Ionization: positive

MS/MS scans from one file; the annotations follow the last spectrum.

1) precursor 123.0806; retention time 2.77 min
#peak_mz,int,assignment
56.9653,0.206,
67.0546,0.209,C5H7+
70.0129,0.248,
79.0180,1.000,C5H3O+
79.0544,0.054,C6H7+
81.0700,0.111,C6H9+
82.0653,0.147,
88.0232,0.427,
93.0699,0.056,C7H9+
95.0492,0.044,C6H7O+
95.0855,0.261,C7H11+
100.0244,0.076,
123.0806,0.693,precursor
2) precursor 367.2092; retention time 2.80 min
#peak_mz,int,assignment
70.0654,0.034,C4H8N+
71.0858,0.070,C5H11+
81.0336,0.028,C5H5O+
84.0808,0.028,C5H10N+
85.0648,0.034,C5H9O+
86.0966,0.077,C5H12N+
89.0597,0.051,
95.0855,0.055,C7H11+
97.0283,0.052,C5H5O2+
99.0440,0.064,C5H7O2+
99.0804,0.220,C6H11O+
109.0285,0.090,C6H5O2+
109.0648,0.032,C7H9O+
120.0809,0.074,C8H10N+
123.0806,0.032,C8H11O+
127.0392,0.047,C6H7O3+
143.1070,0.159,C8H15O2+
145.0497,0.039,C6H9O4+
153.0911,0.028,C9H13O2+
166.0864,0.037,C9H12NO2+
171.1017,0.057,C9H15O3+
173.1287,0.142,C8H17N2O2+
180.1020,0.031,C10H14NO2+
218.1291,0.120,C12H16N3O+
236.1393,0.180,C12H18N3O2+
349.1989,0.065,C16H25N6O3+
351.2147,0.093,
367.2089,1.000,precursor
3) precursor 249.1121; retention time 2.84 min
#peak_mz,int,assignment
59.0496,0.183,C3H7O+
93.0699,0.045,C7H9+
99.0440,0.022,C5H7O2+
101.0598,0.028,C5H9O2+
105.0700,0.023,C8H9+
107.0856,0.033,C8H11+
109.0649,0.036,C7H9O+
123.0805,0.036,C8H11O+
129.0701,0.063,C10H9+
131.0858,0.112,C10H11+
133.1016,0.036,C10H13+
143.0857,0.024,C11H11+
145.0650,0.023,C10H9O+
145.1014,0.027,C11H13+
150.1278,0.077,
157.0648,0.045,C11H9O+
159.0805,0.216,C11H11O+
161.0961,0.067,C11H13O+
171.0807,0.033,C12H11O+
173.0599,0.026,C11H9O2+
187.0756,0.170,C12H11O2+
189.0914,0.080,C12H13O2+
199.0758,0.028,C13H11O2+
204.0785,0.085,C12H12O3+•
216.0782,0.030,C13H12O3+•
221.1175,0.029,C13H17O3+
231.1017,0.058,C14H15O3+
249.1120,1.000,precursor

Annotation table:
1 (123.0806): C8H11O+; most likely C8H10O as [M+H]+. No structure assigned.
2 (367.2092): Best formula C16H26N6O4 as [M+H]+; not identified further.
3 (249.1121): The ion is C14H17O4+.
